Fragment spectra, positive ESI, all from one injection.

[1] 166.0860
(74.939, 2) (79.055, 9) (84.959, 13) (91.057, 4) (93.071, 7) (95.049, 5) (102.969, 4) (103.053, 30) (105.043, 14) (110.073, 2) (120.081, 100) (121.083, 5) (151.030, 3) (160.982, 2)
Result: C9H11NO2, seen as [M+H]+; assigned to Phenylalanine, NC(Cc1ccccc1)C(=O)O. Confidence 0.92. It comes off at 1.2 min.
Ranked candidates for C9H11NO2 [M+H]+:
Phenylalanine, NC(Cc1ccccc1)C(=O)O 0.92
none of these 0.08
Annotated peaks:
79.055: C6H7+ (piece *c1ccccc1)
93.071: C7H9+ (piece *Cc1ccccc1)
95.049: C6H7O+ loss of C3H5NO
103.053: C8H7+ loss of CH5NO2
120.081: C8H10N+ phenylalanine immonium

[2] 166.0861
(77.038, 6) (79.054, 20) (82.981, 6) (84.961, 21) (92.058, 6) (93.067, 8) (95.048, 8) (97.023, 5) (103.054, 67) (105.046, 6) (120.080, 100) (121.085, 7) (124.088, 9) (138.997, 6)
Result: C9H11NO2, seen as [M+H]+; assigned to Phenylalanine, NC(Cc1ccccc1)C(=O)O. Confidence 0.91. It comes off at 1.2 min.
Ranked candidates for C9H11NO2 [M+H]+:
Phenylalanine, NC(Cc1ccccc1)C(=O)O 0.91
none of these 0.09
Annotated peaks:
77.038: C6H5+ phenyl
79.054: C6H7+ (piece *c1ccccc1)
95.048: C6H7O+ loss of C3H5NO
103.054: C8H7+ loss of CH5NO2
120.080: C8H10N+ phenylalanine immonium

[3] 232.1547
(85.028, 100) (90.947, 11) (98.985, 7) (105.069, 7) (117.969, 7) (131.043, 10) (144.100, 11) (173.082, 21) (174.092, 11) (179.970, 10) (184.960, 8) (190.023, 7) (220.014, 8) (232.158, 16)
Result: Lipid: CAR 4:0 (C11H21NO4, [M+H]+). It comes off at 1.3 min.
Annotated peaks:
85.028: C4H5O2+
105.069: C8H9+
144.100: C7H14NO2+ loss of C4H8O2
173.082: C8H13O4+ loss of C3H9N

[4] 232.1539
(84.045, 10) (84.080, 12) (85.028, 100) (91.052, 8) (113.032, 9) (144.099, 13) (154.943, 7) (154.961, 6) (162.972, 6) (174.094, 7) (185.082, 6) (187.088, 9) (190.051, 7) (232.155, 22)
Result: Ion formula C11H22NO4+; adduct and structure open. Confidence 0.99. It comes off at 1.4 min.
Annotated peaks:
84.045: C4H6NO+
84.080: C5H10N+
85.028: C4H5O2+
232.155: C11H22NO4+ precursor

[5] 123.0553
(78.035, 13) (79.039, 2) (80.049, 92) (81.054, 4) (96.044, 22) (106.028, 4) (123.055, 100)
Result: Ion formula C6H7N2O+; adduct and structure open. Confidence 1.00. It comes off at 1.5 min.
Annotated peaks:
78.035: C5H4N+ loss of CH3NO
80.049: C5H6N+ loss of HNCO
96.044: C5H6NO+ loss of HCN
106.028: C6H4NO+ loss of NH3
123.055: C6H7N2O+ precursor

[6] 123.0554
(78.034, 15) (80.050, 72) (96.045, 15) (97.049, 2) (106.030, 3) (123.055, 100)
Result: C6H6N2O, seen as [M+H]+; assigned to Nicotinamide, NC(=O)c1cccnc1. Confidence 0.91. It comes off at 1.5 min.
Ranked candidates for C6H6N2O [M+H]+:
Nicotinamide, NC(=O)c1cccnc1 0.91
none of these 0.09
Annotated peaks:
78.034: C5H4N+ loss of CH3NO
80.050: C5H6N+ loss of HNCO
96.045: C5H6NO+ loss of HCN
106.030: C6H4NO+ loss of NH3
123.055: C6H7N2O+ precursor

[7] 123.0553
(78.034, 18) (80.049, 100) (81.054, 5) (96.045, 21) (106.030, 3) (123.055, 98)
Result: C6H6N2O, seen as [M+H]+; assigned to Nicotinamide, NC(=O)c1cccnc1. Confidence 0.91. It comes off at 1.5 min.
Ranked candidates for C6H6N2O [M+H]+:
Nicotinamide, NC(=O)c1cccnc1 0.91
none of these 0.09
Annotated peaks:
78.034: C5H4N+ loss of CH3NO
80.049: C5H6N+ loss of HNCO
96.045: C5H6NO+ loss of HCN
123.055: C6H7N2O+ precursor

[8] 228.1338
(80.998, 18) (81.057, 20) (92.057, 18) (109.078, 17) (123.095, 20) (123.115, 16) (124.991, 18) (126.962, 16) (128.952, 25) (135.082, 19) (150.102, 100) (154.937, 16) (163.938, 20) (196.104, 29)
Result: Unknown. It comes off at 1.5 min.

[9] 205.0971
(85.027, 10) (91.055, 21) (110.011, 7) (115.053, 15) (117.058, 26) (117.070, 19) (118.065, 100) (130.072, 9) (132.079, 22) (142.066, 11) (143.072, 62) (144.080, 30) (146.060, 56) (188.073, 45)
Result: Level 3: C11H12N2O2 | [M+H]+ | Tryptophan or isomer | NC(Cc1c[nH]c2ccccc12)C(=O)O. It comes off at 1.5 min.
Annotated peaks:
91.055: C7H7+
115.053: C9H7+ loss of C2H6N2O2
117.070: C9H9+ loss of C2H4N2O2
118.065: C8H8N+ loss of C3H5NO2
132.079: C9H10N+ loss of C2H3NO2
142.066: C10H8N+ loss of CH5NO2
144.080: C10H10N+ loss of CH3NO2
146.060: C9H8NO+ loss of C2H5NO

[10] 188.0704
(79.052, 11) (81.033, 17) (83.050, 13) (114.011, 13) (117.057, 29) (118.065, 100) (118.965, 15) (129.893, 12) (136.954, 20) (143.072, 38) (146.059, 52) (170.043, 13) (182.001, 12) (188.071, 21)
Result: Ion formula C11H10NO2+; adduct and structure open. Confidence 0.99. It comes off at 1.6 min.
Annotated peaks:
81.033: C5H5O+
83.050: C5H7O+
118.065: C8H8N+ loss of C3H2O2
146.059: C9H8NO+ loss of C2H2O
188.071: C11H10NO2+ precursor

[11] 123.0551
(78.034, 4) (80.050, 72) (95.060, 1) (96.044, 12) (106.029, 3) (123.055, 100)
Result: C6H6N2O, seen as [M+H]+; assigned to Nicotinamide, NC(=O)c1cccnc1. Confidence 0.90. It comes off at 1.8 min.
Ranked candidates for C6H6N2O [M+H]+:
Nicotinamide, NC(=O)c1cccnc1 0.90
none of these 0.10
Annotated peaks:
78.034: C5H4N+ loss of CH3NO
80.050: C5H6N+ loss of HNCO
96.044: C5H6NO+ loss of HCN
106.029: C6H4NO+ loss of NH3
123.055: C6H7N2O+ precursor

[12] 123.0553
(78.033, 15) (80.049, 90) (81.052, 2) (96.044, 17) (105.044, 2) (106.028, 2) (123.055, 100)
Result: C6H6N2O, seen as [M+H]+; assigned to Nicotinamide, NC(=O)c1cccnc1. Confidence 0.91. It comes off at 2.0 min.
Ranked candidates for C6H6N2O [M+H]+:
Nicotinamide, NC(=O)c1cccnc1 0.91
none of these 0.09
Annotated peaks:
78.033: C5H4N+ loss of CH3NO
80.049: C5H6N+ loss of HNCO
96.044: C5H6NO+ loss of HCN
123.055: C6H7N2O+ precursor

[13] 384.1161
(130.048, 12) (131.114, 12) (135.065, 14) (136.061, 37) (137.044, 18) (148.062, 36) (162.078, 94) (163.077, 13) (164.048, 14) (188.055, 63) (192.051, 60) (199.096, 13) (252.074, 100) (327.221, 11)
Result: C14H17N5O8, seen as [M+H]+; assigned to S-N6-succinyladenosine, O=C(O)CC(Nc1ncnc2c1ncn2C1OC(CO)C(O)C1O)C(=O)O. Confidence 0.93. It comes off at 2.1 min.
Ranked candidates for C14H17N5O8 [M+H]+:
S-N6-succinyladenosine, O=C(O)CC(Nc1ncnc2c1ncn2C1OC(CO)C(O)C1O)C(=O)O 0.93
none of these 0.07
Annotated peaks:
137.044: C4H9O5+
163.077: C10H11O2+

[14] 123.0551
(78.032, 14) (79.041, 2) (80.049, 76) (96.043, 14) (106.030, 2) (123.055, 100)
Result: C6H6N2O, seen as [M+H]+; assigned to Nicotinamide, NC(=O)c1cccnc1. Confidence 0.91. It comes off at 2.1 min.
Ranked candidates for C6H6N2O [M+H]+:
Nicotinamide, NC(=O)c1cccnc1 0.91
none of these 0.09
Annotated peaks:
78.032: C5H4N+ loss of CH3NO
80.049: C5H6N+ loss of HNCO
96.043: C5H6NO+ loss of HCN
123.055: C6H7N2O+ precursor

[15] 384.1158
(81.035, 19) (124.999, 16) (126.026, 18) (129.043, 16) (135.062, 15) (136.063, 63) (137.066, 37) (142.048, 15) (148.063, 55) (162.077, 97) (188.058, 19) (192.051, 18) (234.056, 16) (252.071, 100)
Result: C14H17N5O8, seen as [M+H]+; assigned to S-N6-succinyladenosine, O=C(O)CC(Nc1ncnc2c1ncn2C1OC(CO)C(O)C1O)C(=O)O. Confidence 0.92. It comes off at 2.1 min.
Ranked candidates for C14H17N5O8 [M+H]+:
S-N6-succinyladenosine, O=C(O)CC(Nc1ncnc2c1ncn2C1OC(CO)C(O)C1O)C(=O)O 0.92
none of these 0.08
Annotated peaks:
81.035: C5H5O+
124.999: C4HN2O3+
188.058: C8H6N5O+

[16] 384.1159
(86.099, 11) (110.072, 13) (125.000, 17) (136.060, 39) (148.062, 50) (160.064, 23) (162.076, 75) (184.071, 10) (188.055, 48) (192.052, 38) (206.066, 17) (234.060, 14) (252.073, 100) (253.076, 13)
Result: [M+H]+ of C14H17N5O8. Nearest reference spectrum S-N6-succinyladenosine, O=C(O)CC(Nc1ncnc2c1ncn2C1OC(CO)C(O)C1O)C(=O)O; the fit is partial, so an isomer is as likely. It comes off at 2.1 min.
Annotated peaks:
136.060: C4H10NO4+
148.062: C6H6N5+
192.052: C7H6N5O2+
252.073: C9H10N5O4+

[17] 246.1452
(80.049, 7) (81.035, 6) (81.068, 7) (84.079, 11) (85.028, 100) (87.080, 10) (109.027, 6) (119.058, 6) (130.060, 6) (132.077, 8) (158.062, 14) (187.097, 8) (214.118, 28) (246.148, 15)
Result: Ion C10H20N3O4+; neutral C10H19N3O4, RDBE 3; structure open. It comes off at 2.2 min.
Annotated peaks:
80.049: C5H6N+
81.035: C5H5O+
84.079: C5H10N+
85.028: C4H5O2+
87.080: C5H11O+
130.060: C4H8N3O2+
132.077: C4H10N3O2+
187.097: C9H15O4+ loss of CH5N3
214.118: C9H16N3O3+ loss of CH4O
246.148: C10H20N3O4+ precursor

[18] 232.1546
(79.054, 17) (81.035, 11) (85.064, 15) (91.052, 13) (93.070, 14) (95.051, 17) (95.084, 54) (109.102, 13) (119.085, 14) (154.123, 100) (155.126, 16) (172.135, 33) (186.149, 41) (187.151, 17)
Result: Ion formula C11H22NO4+; adduct and structure open. Confidence 0.98. It comes off at 2.4 min.
Annotated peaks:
79.054: C6H7+
85.064: C5H9O+
93.070: C7H9+
95.084: C7H11+
109.102: C8H13+
119.085: C9H11+
154.123: C9H16NO+ loss of C2H6O3
172.135: C9H18NO2+ loss of C2H4O2
186.149: C10H20NO2+ loss of CH2O2

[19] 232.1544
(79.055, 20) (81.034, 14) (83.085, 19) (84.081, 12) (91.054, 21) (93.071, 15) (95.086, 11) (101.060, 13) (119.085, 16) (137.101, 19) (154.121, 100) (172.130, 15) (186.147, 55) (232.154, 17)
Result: Ion formula C11H22NO4+; adduct and structure open. Confidence 1.00. It comes off at 2.4 min.
Annotated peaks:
79.055: C6H7+
81.034: C5H5O+
83.085: C6H11+
84.081: C5H10N+
91.054: C7H7+
93.071: C7H9+
95.086: C7H11+
101.060: C5H9O2+
119.085: C9H11+
154.121: C9H16NO+ loss of C2H6O3
186.147: C10H20NO2+ loss of CH2O2
232.154: C11H22NO4+ precursor

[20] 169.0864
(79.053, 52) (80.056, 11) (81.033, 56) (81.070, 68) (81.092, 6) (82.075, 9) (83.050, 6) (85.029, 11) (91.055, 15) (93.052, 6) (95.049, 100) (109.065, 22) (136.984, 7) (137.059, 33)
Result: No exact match. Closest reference: Terrein, CCCC1CC(=O)C(=O)C1=O ([M+H]+ 155.0703), shifted by +14.0157 (+CH2). Likely C9H12O3, observed as [M+H]+. The formula is firmer than the structure. It comes off at 2.4 min.
Annotated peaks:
79.053: C6H7+ loss of C3H6O3
81.033: C5H5O+ loss of C4H8O2
81.070: C6H9+ loss of C3H4O3
83.050: C5H7O+ loss of C4H6O2
85.029: C4H5O2+ loss of C5H8O
91.055: C7H7+ loss of C2H6O3
95.049: C6H7O+ loss of C3H6O2
109.065: C7H9O+ loss of C2H4O2
137.059: C8H9O2+ loss of CH4O

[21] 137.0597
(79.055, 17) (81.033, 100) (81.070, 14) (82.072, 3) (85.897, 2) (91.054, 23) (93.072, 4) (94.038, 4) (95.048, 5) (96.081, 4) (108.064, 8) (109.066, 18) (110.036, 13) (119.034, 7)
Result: Ion formula C8H9O2+; adduct and structure open. Confidence 1.00. It comes off at 2.4 min.
Annotated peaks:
79.055: C6H7+ loss of C2H2O2
81.033: C5H5O+ loss of C3H4O
81.070: C6H9+ loss of C2O2
91.054: C7H7+ loss of CH2O2
95.048: C6H7O+ loss of C2H2O
109.066: C7H9O+ loss of CO

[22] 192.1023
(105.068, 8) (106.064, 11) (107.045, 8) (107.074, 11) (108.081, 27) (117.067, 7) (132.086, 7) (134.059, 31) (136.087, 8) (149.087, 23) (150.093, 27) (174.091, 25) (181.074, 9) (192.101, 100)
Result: Ion formula C11H14NO2+; adduct and structure open. Confidence 0.99. It comes off at 2.4 min.
Annotated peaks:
105.068: C8H9+ loss of C3H5NO2
106.064: C7H8N+ loss of C4H6O2
108.081: C7H10N+ loss of C4H4O2
134.059: C8H8NO+ loss of C3H6O
150.093: C9H12NO+ loss of C2H2O
174.091: C11H12NO+ loss of H2O
192.101: C11H14NO2+ precursor

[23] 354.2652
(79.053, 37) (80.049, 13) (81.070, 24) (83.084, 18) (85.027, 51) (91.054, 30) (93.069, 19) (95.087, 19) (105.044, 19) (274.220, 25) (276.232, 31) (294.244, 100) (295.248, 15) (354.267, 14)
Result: Ion formula C20H36NO4+; adduct and structure open. Confidence 1.00. It comes off at 2.7 min.
Annotated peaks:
79.053: C6H7+
80.049: C5H6N+
81.070: C6H9+
83.084: C6H11+
85.027: C4H5O2+
91.054: C7H7+
93.069: C7H9+
95.087: C7H11+
276.232: C18H30NO+ loss of C2H6O3
294.244: C18H32NO2+ loss of C2H4O2
354.267: C20H36NO4+ precursor

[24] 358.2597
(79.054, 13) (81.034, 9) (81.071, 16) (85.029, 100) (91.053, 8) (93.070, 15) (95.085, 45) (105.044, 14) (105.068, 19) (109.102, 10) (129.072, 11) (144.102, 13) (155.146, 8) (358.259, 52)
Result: Level 3: CAR 12:1;O | C19H35NO5 | [M+H]+. It comes off at 2.7 min.
Annotated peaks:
79.054: C6H7+
81.034: C5H5O+
81.071: C6H9+
85.029: C4H5O2+
91.053: C7H7+
93.070: C7H9+
95.085: C7H11+
105.068: C8H9+
109.102: C8H13+
144.102: C7H14NO2+
358.259: C19H36NO5+ precursor

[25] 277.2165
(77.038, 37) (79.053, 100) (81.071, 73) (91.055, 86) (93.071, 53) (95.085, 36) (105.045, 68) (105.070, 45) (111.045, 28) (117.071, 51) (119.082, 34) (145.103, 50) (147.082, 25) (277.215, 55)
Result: Ion formula C18H29O2+; adduct and structure open. Confidence 1.00. It comes off at 2.8 min.
Ranked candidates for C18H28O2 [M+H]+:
Bolandiol, CC12CCC3C4CCC(O)C=C4CCC3C1CCC2O 0.14
none of these 0.86
Annotated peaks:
77.038: C6H5+
79.053: C6H7+
81.071: C6H9+
91.055: C7H7+
93.071: C7H9+
95.085: C7H11+
105.070: C8H9+
111.045: C6H7O2+
117.071: C9H9+
147.082: C10H11O+
277.215: C18H29O2+ precursor

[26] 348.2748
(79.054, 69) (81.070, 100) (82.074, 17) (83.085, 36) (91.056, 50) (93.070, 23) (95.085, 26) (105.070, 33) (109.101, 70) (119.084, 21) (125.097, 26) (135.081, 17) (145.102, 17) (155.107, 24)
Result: Ion C18H38NO5+, likely [M+NH4]+ of C18H34O5; structure open. Confidence 0.96. It comes off at 2.8 min.
Annotated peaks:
79.054: C6H7+
81.070: C6H9+
83.085: C6H11+
91.056: C7H7+
93.070: C7H9+
95.085: C7H11+
105.070: C8H9+
109.101: C8H13+
119.084: C9H11+
125.097: C8H13O+
135.081: C9H11O+
145.102: C11H13+
155.107: C9H15O2+

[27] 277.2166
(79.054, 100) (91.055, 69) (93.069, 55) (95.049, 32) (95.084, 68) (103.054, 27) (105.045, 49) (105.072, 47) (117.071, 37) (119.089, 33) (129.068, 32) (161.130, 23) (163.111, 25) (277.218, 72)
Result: Ion formula C18H29O2+; adduct and structure open. Confidence 0.99. It comes off at 2.8 min.
Annotated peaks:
79.054: C6H7+
91.055: C7H7+
93.069: C7H9+
95.049: C6H7O+
95.084: C7H11+
103.054: C8H7+
117.071: C9H9+
129.068: C10H9+
163.111: C11H15O+
277.218: C18H29O2+ precursor

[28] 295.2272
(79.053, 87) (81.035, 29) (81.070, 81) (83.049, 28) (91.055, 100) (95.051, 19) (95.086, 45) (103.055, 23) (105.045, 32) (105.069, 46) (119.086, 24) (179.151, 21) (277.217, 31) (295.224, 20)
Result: Tentative composition C18H31O3+. Confidence 0.80. It comes off at 2.8 min.
Annotated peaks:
79.053: C6H7+
81.035: C5H5O+
81.070: C6H9+
83.049: C5H7O+
91.055: C7H7+
95.086: C7H11+
103.055: C8H7+
105.069: C8H9+
119.086: C9H11+
277.217: C18H29O2+ loss of H2O
295.224: C18H31O3+ precursor

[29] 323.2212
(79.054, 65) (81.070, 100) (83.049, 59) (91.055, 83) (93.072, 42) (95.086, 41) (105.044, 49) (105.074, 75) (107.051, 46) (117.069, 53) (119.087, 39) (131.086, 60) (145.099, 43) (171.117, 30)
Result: Ion formula C19H31O4+; adduct and structure open. Confidence 1.00. It comes off at 2.8 min.
Annotated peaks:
79.054: C6H7+
81.070: C6H9+
83.049: C5H7O+
91.055: C7H7+
95.086: C7H11+
107.051: C7H7O+
117.069: C9H9+
119.087: C9H11+
131.086: C10H11+
171.117: C13H15+

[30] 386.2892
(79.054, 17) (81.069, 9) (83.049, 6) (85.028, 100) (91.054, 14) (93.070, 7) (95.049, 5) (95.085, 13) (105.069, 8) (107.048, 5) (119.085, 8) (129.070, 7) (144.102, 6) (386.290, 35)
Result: Level 3: CAR 14:1;O | C21H39NO5 | [M+H]+. It comes off at 2.8 min.
Annotated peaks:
79.054: C6H7+
81.069: C6H9+
83.049: C5H7O+
85.028: C4H5O2+
91.054: C7H7+
93.070: C7H9+
95.049: C6H7O+
95.085: C7H11+
105.069: C8H9+
107.048: C7H7O+
119.085: C9H11+
129.070: C10H9+
144.102: C7H14NO2+
386.290: C21H40NO5+ precursor

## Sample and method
Source: Mus musculus
Instrument: maXis
Health: uninfected control
Material: heart tissue
Dataset: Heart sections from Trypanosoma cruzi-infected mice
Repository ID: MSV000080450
